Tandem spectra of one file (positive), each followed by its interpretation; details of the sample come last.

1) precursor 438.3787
picco 57.0703: 64 [C4H9+]
picco 58.0737: 3
picco 69.0701: 5 [C5H9+]
picco 71.0858: 62 [C5H11+]
picco 72.0891: 3
picco 83.0856: 3
picco 85.1012: 42 [C6H13+]
picco 86.1045: 3
picco 89.0597: 100
picco 90.0630: 5
picco 97.1011: 3
picco 99.1168: 3
picco 133.0861: 62
picco 134.0894: 5
picco 151.0965: 5 [C6H15O4+]
picco 177.1123: 10
picco 195.1230: 3
picco 239.1488: 32 [C10H23O6+]
picco 240.1524: 4
picco 371.1629: 7
picco 421.3521: 18 [C23H49O6+]
picco 422.3556: 6
ID: Ion C23H52NO6+, likely [M+NH4]+ of C23H48O6; structure open. RT 355 s.
Chance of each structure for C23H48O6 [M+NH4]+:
- 0.30 2-[2-[2-[2-(2-tridecoxyethoxy)ethoxy]ethoxy]ethoxy]ethanol, CCCCCCCCCCCCCOCCOCCOCCOCCOCCO
- 0.70 none of these

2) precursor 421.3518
picco 57.0703: 68 [C4H9+]
picco 58.0737: 3
picco 69.0702: 4
picco 71.0858: 61 [C5H11+]
picco 80.9480: 3
picco 83.0857: 3
picco 85.1012: 41 [C6H13+]
picco 89.0597: 100
picco 90.0631: 4
picco 90.9766: 4
picco 99.1168: 3
picco 107.0703: 2
picco 111.1169: 5 [C8H15+]
picco 133.0862: 48
picco 134.0895: 4
picco 151.0965: 4
picco 163.0751: 11
picco 177.1124: 7
picco 195.1230: 12 [C8H19O5+]
picco 239.1488: 15 [C10H23O6+]
picco 341.2665: 3
picco 377.3256: 11 [C21H45O5+]
ID: Ion C23H49O6+, likely [M+H]+ of C23H48O6; structure open. RT 359 s.
Chance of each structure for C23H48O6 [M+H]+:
- 0.48 2-[2-[2-[2-(2-tridecoxyethoxy)ethoxy]ethoxy]ethoxy]ethanol, CCCCCCCCCCCCCOCCOCCOCCOCCOCCO
- 0.52 none of these

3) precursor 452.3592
picco 57.0703: 70 [C4H9+]
picco 59.0496: 23 [C3H7O+]
picco 69.0703: 9 [C5H9+]
picco 71.0858: 63 [C5H11+]
picco 74.0967: 5
picco 85.1012: 38 [C6H13+]
picco 87.0441: 35 [C4H7O2+]
picco 89.0597: 40 [C4H9O2+]
picco 103.0390: 100 [C4H7O3+]
picco 103.0754: 53 [C5H11O2+]
picco 111.1171: 5 [C8H15+]
picco 121.0861: 18 [C5H13O3+]
picco 131.0705: 16 [C6H11O3+]
picco 133.0862: 28 [C6H13O3+]
picco 147.0658: 9 [C6H11O4+]
picco 147.1019: 7 [C7H15O3+]
picco 163.0966: 5 [C7H15O4+]
picco 207.1229: 20 [C9H19O5+]
picco 209.1388: 5 [C9H21O5+]
picco 235.1175: 13 [C10H19O6+]
picco 253.1280: 18 [C10H21O7+]
picco 435.3329: 6 [C23H47O7+]
ID: Ion C23H50NO7+, likely [M+NH4]+ of C23H46O7; structure open. Class: Carboxylic acids and derivatives. RT 361 s.
Chance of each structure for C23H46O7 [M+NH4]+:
- 0.30 CCCCCCCCCCCCCOCCOCCOCCOCCOCC(=O)O
- 0.18 CCCCCCCCCCCCCOC(=O)COCCOCCOCCOCCO
- 0.52 none of these

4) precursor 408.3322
picco 57.0703: 100 [C4H9+]
picco 59.0496: 28 [C3H7O+]
picco 69.0702: 8 [C5H9+]
picco 71.0858: 72 [C5H11+]
picco 74.0967: 7
picco 77.0599: 11 [C3H9O2+]
picco 83.0856: 6 [C6H11+]
picco 85.1012: 50 [C6H13+]
picco 87.0441: 53 [C4H7O2+]
picco 89.0597: 22
picco 90.9767: 8
picco 103.0390: 67 [C4H7O3+]
picco 103.0755: 18 [C5H11O2+]
picco 111.1170: 8 [C8H15+]
picco 133.0864: 10
picco 147.1019: 12 [C7H15O3+]
picco 163.0964: 65 [C7H15O4+]
picco 191.0915: 15 [C8H15O5+]
picco 195.1232: 6 [C8H19O5+]
picco 209.1021: 29 [C8H17O6+]
picco 210.1061: 6
picco 391.3048: 9 [C21H43O6+]
ID: Ion C21H46NO6+, likely [M+NH4]+ of C21H42O6; structure open. RT 361 s.
Chance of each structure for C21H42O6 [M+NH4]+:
- 0.30 2-[2-[2-(2-tridecoxyethoxy)ethoxy]ethoxy]acetic acid, CCCCCCCCCCCCCOCCOCCOCCOCC(=O)O
- 0.70 none of these

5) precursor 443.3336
picco 51.0682: 1
picco 52.9645: 1
picco 69.0701: 2 [C5H9+]
picco 70.0412: 1
picco 81.0462: 2
picco 85.1009: 2 [C6H13+]
picco 90.9767: 11
picco 91.8898: 2
picco 94.1247: 2
picco 95.0854: 3 [C7H11+]
picco 98.0883: 2
picco 102.8952: 1
picco 137.9332: 2
picco 149.0598: 2
picco 158.9638: 3
picco 210.8849: 2
picco 288.3111: 2
picco 289.2068: 2
picco 311.2941: 18 [C20H39O2+]
picco 443.3340: 100 [C23H48NaO6+ (precursor)]
ID: Ion C23H48NaO6+, likely [M+Na]+ of C23H48O6; structure open. Another ion of the same compound would help confirm this. RT 361 s.

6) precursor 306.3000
picco 57.0703: 100 [C4H9+]
picco 58.0737: 4
picco 71.0858: 98 [C5H11+]
picco 72.0891: 6
picco 85.1012: 74 [C6H13+]
picco 86.1046: 6
picco 89.0597: 29
picco 90.9766: 10
picco 99.1168: 6 [C7H15+]
picco 107.0703: 47 [C4H11O3+]
picco 108.0737: 2
picco 113.1327: 4
picco 127.1483: 3
picco 289.2736: 14 [C17H37O3+]
picco 290.2766: 3
ID: Ion C17H40NO3+, likely [M+NH4]+ of C17H36O3; structure open. RT 362 s.
Chance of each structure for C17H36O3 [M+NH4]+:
- 0.16 2-(2-tridecoxyethoxy)ethanol, CCCCCCCCCCCCCOCCOCCO
- 0.84 none of these

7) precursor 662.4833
picco 57.0703: 100 [C4H9+]
picco 58.0737: 5
picco 59.0496: 9 [C3H7O+]
picco 87.0441: 71 [C4H7O2+]
picco 89.0597: 44
picco 121.0649: 21 [C8H9O+]
picco 131.0705: 27 [C6H11O3+]
picco 133.0861: 28
picco 135.0810: 6 [C9H11O+]
picco 147.0806: 27 [C10H11O+]
picco 149.0963: 13 [C10H13O+]
picco 163.1117: 9 [C11H15O+]
picco 165.0912: 13 [C10H13O2+]
picco 167.1071: 6 [C10H15O2+]
picco 175.0967: 12 [C8H15O4+]
picco 191.1071: 5 [C12H15O2+]
picco 233.1899: 42 [C16H25O+]
picco 234.1939: 5
picco 259.2062: 6 [C18H27O+]
picco 277.2161: 75 [C18H29O2+]
picco 278.2198: 14
picco 313.2016: 6 [C17H29O5+]
ID: Ion C35H68NO10+, likely [M+NH4]+ of C35H64O10; structure open. RT 363 s.

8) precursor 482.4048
picco 57.0703: 44 [C4H9+]
picco 69.0701: 4
picco 71.0858: 42 [C5H11+]
picco 73.0650: 3
picco 83.0856: 3
picco 85.1012: 27 [C6H13+]
picco 87.0441: 3
picco 89.0597: 100
picco 90.0631: 3
picco 99.1168: 3
picco 111.1169: 3
picco 113.1325: 2
picco 117.0911: 3
picco 133.0861: 58
picco 134.0894: 4
picco 177.1122: 14
picco 195.1231: 2
picco 239.1487: 2
picco 283.1749: 18 [C12H27O7+]
picco 284.1783: 3
picco 465.3783: 9 [C25H53O7+]
picco 466.3820: 3
ID: Ion C25H56NO7+, likely [M+NH4]+ of C25H52O7; structure open. RT 365 s.
Chance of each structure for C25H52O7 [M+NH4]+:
- 0.30 CCCCCCCCCCCCCOCCOCCOCCOCCOCCOCCO
- 0.11 CC(C)CCCCCCCCCCOCCOCCOCCOCCOCCOCCO
- 0.59 none of these

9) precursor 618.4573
picco 57.0703: 100 [C4H9+]
picco 59.0496: 9 [C3H7O+]
picco 87.0441: 51 [C4H7O2+]
picco 89.0597: 48
picco 91.8898: 6
picco 121.0649: 22 [C8H9O+]
picco 131.0705: 23 [C6H11O3+]
picco 133.0862: 24
picco 147.0805: 17 [C10H11O+]
picco 149.0961: 10 [C10H13O+]
picco 161.0958: 9 [C11H13O+]
picco 163.1116: 7 [C11H15O+]
picco 165.0911: 6 [C10H13O2+]
picco 175.0964: 11 [C8H15O4+]
picco 191.1071: 7 [C12H15O2+]
picco 233.1898: 43 [C16H25O+]
picco 234.1936: 7
picco 249.1484: 9 [C15H21O3+]
picco 269.1742: 13 [C15H25O4+]
picco 277.2159: 28 [C18H29O2+]
picco 321.2423: 11 [C20H33O3+]
picco 355.2120: 8
ID: Ion C33H64NO9+, likely [M+NH4]+ of C33H60O9; structure open. RT 366 s.

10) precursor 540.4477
picco 57.0703: 48 [C4H9+]
picco 58.0736: 2
picco 69.0702: 6 [C5H9+]
picco 71.0858: 50 [C5H11+]
picco 73.0650: 4 [C4H9O+]
picco 83.0855: 5 [C6H11+]
picco 85.1012: 35 [C6H13+]
picco 87.0441: 6 [C4H7O2+]
picco 89.0597: 100
picco 90.0631: 4
picco 97.1012: 2
picco 99.1168: 3
picco 111.1168: 2
picco 117.0909: 4 [C6H13O2+]
picco 125.1329: 2
picco 133.0861: 64
picco 134.0894: 3
picco 177.1123: 11
picco 221.1383: 3
picco 239.1492: 3
picco 327.2007: 8 [C14H31O8+]
picco 523.4199: 4
ID: Ion C28H62NO8+, likely [M+NH4]+ of C28H58O8; structure open. RT 370 s.
Chance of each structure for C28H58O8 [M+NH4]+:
- 0.48 CCCCCCCCCCCCCCOCCOCCOCCOCCOCCOCCOCCO
- 0.52 none of these

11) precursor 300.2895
picco 57.0703: 6 [C4H9+]
picco 62.0604: 100 [C2H8NO+]
picco 63.0638: 3
picco 69.0701: 3 [C5H9+]
picco 71.0858: 5 [C5H11+]
picco 81.0700: 4 [C6H9+]
picco 83.0856: 3 [C6H11+]
picco 85.1012: 5 [C6H13+]
picco 95.0854: 5 [C7H11+]
picco 109.1012: 3 [C8H13+]
picco 282.2787: 3 [C18H36NO+]
picco 283.2629: 13 [C18H35O2+]
picco 284.2664: 2
picco 300.2896: 14 [C18H38NO2+ (precursor)]
ID: [M+H]+ of Palmitoylethanolamide (C18H37NO2); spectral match. OCCNC(=O)CCCCCCCCCCCCCCC The spectrum does not place double bonds or branches. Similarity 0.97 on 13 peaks. RT 370 s.

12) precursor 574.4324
picco 57.0703: 100 [C4H9+]
picco 59.0496: 13 [C3H7O+]
picco 87.0441: 66 [C4H7O2+]
picco 89.0597: 60
picco 121.0649: 16 [C8H9O+]
picco 131.0705: 12 [C6H11O3+]
picco 133.0861: 20
picco 135.0807: 11 [C9H11O+]
picco 147.0806: 23 [C10H11O+]
picco 149.0962: 16 [C10H13O+]
picco 161.0960: 16 [C11H13O+]
picco 163.0753: 16 [C10H11O2+]
picco 163.1117: 12 [C11H15O+]
picco 177.1124: 10
picco 205.1224: 27 [C13H17O2+]
picco 225.1487: 20 [C13H21O3+]
picco 233.1898: 16 [C16H25O+]
picco 277.2159: 57 [C18H29O2+]
picco 278.2199: 18
picco 293.1748: 13 [C17H25O4+]
picco 311.1853: 20 [C17H27O5+]
picco 371.1625: 23
ID: Ion C31H60NO8+, likely [M+NH4]+ of C31H56O8; structure open. RT 370 s.

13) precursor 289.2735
picco 57.0703: 100 [C4H9+]
picco 58.0737: 4
picco 71.0858: 80 [C5H11+]
picco 72.0891: 4
picco 76.9327: 2
picco 85.1012: 49 [C6H13+]
picco 89.0597: 48
picco 90.9766: 23
picco 91.8882: 4
picco 91.8907: 3
picco 99.1168: 3
picco 107.0703: 33 [C4H11O3+]
picco 175.0957: 3
picco 184.8889: 4
picco 208.0970: 3
picco 249.1852: 3
picco 255.9743: 3
picco 282.9750: 3
ID: Ion C17H37O3+, likely [M+H]+ of C17H36O3; structure open. Class: Organooxygen compounds. RT 372 s.
Chance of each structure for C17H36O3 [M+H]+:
- 0.27 2-(2-tridecoxyethoxy)ethanol, CCCCCCCCCCCCCOCCOCCO
- 0.73 none of these

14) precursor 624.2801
picco 105.0336: 31 [C7H5O+]
picco 106.0368: 2
picco 163.0753: 100 [C10H11O2+]
picco 164.0787: 10
ID: Ion C34H42NO10+, likely [M+NH4]+ of C34H38O10; structure open. RT 378 s.

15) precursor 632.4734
picco 57.0703: 100 [C4H9+]
picco 59.0496: 27 [C3H7O+]
picco 87.0441: 52 [C4H7O2+]
picco 89.0597: 67
picco 91.8891: 13
picco 119.0494: 11 [C8H7O+]
picco 121.0650: 19 [C8H9O+]
picco 131.0706: 12 [C6H11O3+]
picco 133.0861: 27
picco 135.0809: 10 [C9H11O+]
picco 147.0808: 20 [C10H11O+]
picco 149.0962: 18 [C10H13O+]
picco 161.0960: 19 [C11H13O+]
picco 163.1116: 13 [C11H15O+]
picco 165.0912: 12 [C10H13O2+]
picco 205.1224: 18 [C13H17O2+]
picco 225.1485: 28 [C13H21O3+]
picco 233.1901: 26 [C16H25O+]
picco 277.2161: 70 [C18H29O2+]
picco 278.2193: 19
picco 293.1747: 11 [C17H25O4+]
picco 311.1850: 19 [C17H27O5+]
ID: Ion C34H66NO9+, likely [M+NH4]+ of C34H62O9; structure open. RT 380 s.

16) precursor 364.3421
picco 57.0703: 54 [C4H9+]
picco 58.0737: 4
picco 71.0858: 60 [C5H11+]
picco 72.0892: 3
picco 85.1012: 44 [C6H13+]
picco 86.1047: 2
picco 87.0441: 3
picco 89.0597: 84
picco 90.0631: 3
picco 90.9767: 2
picco 91.8887: 3
picco 99.1169: 2
picco 107.0703: 4
picco 133.0862: 23
picco 151.0966: 100 [C6H15O4+]
picco 152.0998: 10
picco 163.0746: 2
picco 185.1539: 4 [C11H21O2+]
picco 301.1461: 6
picco 319.1560: 3
picco 347.3157: 17 [C20H43O4+]
picco 348.3194: 3
ID: Ion C20H46NO4+, likely [M+NH4]+ of C20H42O4; structure open. Class: Organooxygen compounds. RT 385 s.
Chance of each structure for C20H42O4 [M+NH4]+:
- 0.44 2-[2-(2-tetradecoxyethoxy)ethoxy]ethanol, CCCCCCCCCCCCCCOCCOCCOCCO
- 0.56 none of these

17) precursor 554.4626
picco 51.9265: 3
picco 57.0704: 45 [C4H9+]
picco 65.8941: 4
picco 71.0859: 44 [C5H11+]
picco 73.0287: 8 [C3H5O2+]
picco 81.9137: 4
picco 83.0856: 4 [C6H11+]
picco 85.1013: 39 [C6H13+]
picco 89.0598: 100
picco 90.0630: 4
picco 91.8894: 5
picco 108.8959: 5
picco 115.0893: 4
picco 133.0862: 57
picco 177.1124: 18
picco 327.2016: 9 [C14H31O8+]
ID: Ion C29H64NO8+, likely [M+NH4]+ of C29H60O8; structure open. RT 387 s.
Chance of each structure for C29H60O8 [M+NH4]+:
- 0.56 CCCCCCCCCCCCCCCOCCOCCOCCOCCOCCOCCOCCO
- 0.44 none of these

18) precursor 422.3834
picco 57.0704: 70 [C4H9+]
picco 71.0858: 94 [C5H11+]
picco 83.0855: 8 [C6H11+]
picco 85.1012: 72 [C6H13+]
picco 87.0441: 17 [C4H7O2+]
picco 89.0597: 100
picco 90.9766: 14
picco 91.8880: 9
picco 91.8905: 12
picco 99.1170: 11 [C7H15+]
picco 107.0704: 7 [C4H11O3+]
picco 127.1123: 7 [C8H15O+]
picco 133.0862: 42
picco 149.0235: 18
picco 151.0967: 8 [C6H15O4+]
picco 177.1122: 14
picco 195.1232: 67 [C8H19O5+]
picco 239.1489: 8
picco 314.3712: 7
picco 383.1842: 8
picco 405.3571: 34 [C23H49O5+]
picco 406.3597: 11
ID: Ion C23H52NO5+, likely [M+NH4]+ of C23H48O5; structure open. RT 388 s.
Chance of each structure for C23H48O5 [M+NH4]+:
- 0.30 2-[2-[2-(2-pentadecoxyethoxy)ethoxy]ethoxy]ethanol, CCCCCCCCCCCCCCCOCCOCCOCCOCCO
- 0.70 none of these

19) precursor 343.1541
picco 105.0336: 72 [C7H5O+]
picco 106.0369: 6
picco 163.0753: 100 [C10H11O2+]
picco 164.0788: 11
ID: Composition C20H23O5+; not identified further. Class: Benzene and substituted derivatives. RT 390 s.

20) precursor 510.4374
picco 57.0703: 47 [C4H9+]
picco 71.0858: 37 [C5H11+]
picco 73.0287: 7 [C3H5O2+]
picco 81.0702: 5 [C6H9+]
picco 85.1012: 40 [C6H13+]
picco 87.0443: 9 [C4H7O2+]
picco 89.0597: 100
picco 90.9767: 11
picco 98.8945: 6
picco 99.1170: 7 [C7H15+]
picco 133.0862: 69
picco 165.8915: 5
picco 169.1906: 6
picco 177.1128: 14
picco 283.1756: 23 [C12H27O7+]
picco 284.1785: 7
picco 385.1797: 10
picco 399.6989: 6
picco 413.7506: 6
ID: Ion C27H60NO7+, likely [M+NH4]+ of C27H56O7; structure open. Class: Organooxygen compounds. RT 390 s.
Chance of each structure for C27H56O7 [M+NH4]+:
- 0.53 CCCCCCCCCCCCCCCOCCOCCOCCOCCOCCOCCO
- 0.47 none of these

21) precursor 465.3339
picco 57.0704: 42 [C4H9+]
picco 69.0703: 7 [C5H9+]
picco 71.0858: 52 [C5H11+]
picco 73.0287: 9 [C3H5O2+]
picco 85.0990: 6
picco 85.1011: 30 [C6H13+]
picco 89.0597: 100
picco 95.0857: 6 [C7H11+]
picco 133.0862: 78
picco 151.0965: 10
picco 177.1128: 9
picco 193.9636: 6
picco 204.1070: 6
picco 239.1486: 38
picco 311.7752: 6
picco 357.4152: 6
picco 362.2672: 7
picco 385.1778: 33
picco 385.2899: 6
picco 396.4546: 7
picco 449.3849: 9
picco 465.3340: 62 [C29H46NaO3+ (precursor)]
ID: Composition C29H46NaO3+; not identified further. Another ion of the same compound would help confirm this. RT 393 s.

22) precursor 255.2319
picco 55.0548: 54 [C4H7+]
picco 57.0703: 89 [C4H9+]
picco 67.0546: 35 [C5H7+]
picco 69.0702: 90 [C5H9+]
picco 71.0858: 64 [C5H11+]
picco 81.0700: 86 [C6H9+]
picco 83.0856: 100 [C6H11+]
picco 85.1013: 32 [C6H13+]
picco 95.0855: 68 [C7H11+]
picco 97.0649: 40 [C6H9O+]
picco 97.1012: 62 [C7H13+]
picco 107.0857: 39 [C8H11+]
picco 109.1012: 47 [C8H13+]
picco 111.0805: 31 [C7H11O+]
picco 111.1170: 27 [C8H15+]
picco 121.1014: 56 [C9H13+]
picco 123.1171: 28 [C9H15+]
picco 125.0964: 40 [C8H13O+]
picco 135.1170: 87 [C10H15+]
picco 149.1327: 37
picco 163.1481: 43
picco 219.2106: 62 [C16H27+]
ID: Composition C16H31O2+; not identified further. Class: Fatty Acyls. RT 394 s.

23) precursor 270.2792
picco 53.0491: 4
picco 57.0703: 10 [C4H9+]
picco 71.0858: 14 [C5H11+]
picco 91.8894: 11
picco 92.0657: 4
picco 94.0845: 4
picco 95.0853: 4 [C7H11+]
picco 109.1011: 5 [C8H13+]
picco 110.1010: 5
picco 135.0029: 7
picco 158.1539: 20 [C9H20NO+]
picco 184.8893: 10
picco 212.9938: 5
picco 270.2790: 100 [C17H36NO+ (precursor)]
ID: Ion C17H36NO+, likely [M+H]+ of C17H35NO; structure open. RT 399 s.
Chance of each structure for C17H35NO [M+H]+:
- 0.14 N-octylnonanamide, CCCCCCCCNC(=O)CCCCCCCC
- 0.12 N,N-bis(2-ethylhexyl)formamide, CCCCC(CC)CN(C=O)CC(CC)CCCC
- 0.04 N,N-dioctylformamide, CCCCCCCCN(C=O)CCCCCCCC
- 0.04 7-methyl-N-octyloctanamide, CCCCCCCCNC(=O)CCCCCC(C)C
- 0.66 none of these

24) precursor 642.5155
picco 57.0704: 26 [C4H9+]
picco 57.9407: 5
picco 58.0677: 5
picco 69.0702: 7 [C5H9+]
picco 71.0858: 28 [C5H11+]
picco 73.0650: 6 [C4H9O+]
picco 83.0855: 6 [C6H11+]
picco 85.1013: 16 [C6H13+]
picco 89.0597: 100 [C4H9O2+]
picco 91.8890: 14
picco 93.0701: 6 [C7H9+]
picco 97.1011: 9 [C7H13+]
picco 117.0912: 7 [C6H13O2+]
picco 133.0862: 48 [C6H13O3+]
picco 177.1124: 10 [C8H17O4+]
picco 234.0933: 7
picco 260.9347: 7
picco 276.7825: 6
picco 308.9447: 7
picco 336.0871: 7
picco 353.0557: 7
picco 366.9098: 7
ID: Ion C33H72NO10+, likely [M+NH4]+ of C33H68O10; structure open. RT 414 s.
Chance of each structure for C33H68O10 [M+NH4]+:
- 0.30 CCCCCCCCCCCCCCCOCCOCCOCCOCCOCCOCCOCCOCCOCCO
- 0.70 none of these

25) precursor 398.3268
picco 57.0704: 5 [C4H9+]
picco 69.0702: 4
picco 71.0495: 4
picco 71.0859: 4 [C5H11+]
picco 81.0701: 4
picco 83.0857: 5 [C6H11+]
picco 91.8892: 4
picco 95.0857: 7 [C7H11+]
picco 98.0601: 10 [C5H8NO+]
picco 99.0441: 13 [C5H7O2+]
picco 124.0759: 7 [C7H10NO+]
picco 140.0708: 18 [C7H10NO2+]
picco 154.0858: 4
picco 264.2694: 5 [C18H34N+]
picco 350.3055: 11 [C22H40NO2+]
picco 357.2392: 4
picco 359.2169: 46
picco 359.2526: 4
picco 362.3062: 5 [C23H40NO2+]
picco 380.3158: 100 [C23H42NO3+]
picco 381.3189: 32
picco 398.3266: 5 [C23H44NO4+ (precursor)]
ID: Composition C23H44NO4+; not identified further. RT 415 s.

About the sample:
Organism or sample type: Homo sapiens
MS platform: Q Exactive
Preparation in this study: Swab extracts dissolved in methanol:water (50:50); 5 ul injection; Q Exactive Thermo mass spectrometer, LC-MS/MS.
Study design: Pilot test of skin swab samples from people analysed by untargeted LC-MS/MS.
Material: skin swab
Extract: methanol:water (50:50)
Method: Q Exactive, LC-MS/MS
Project: CMI Loreal pilot swab samples test
Tags: skin
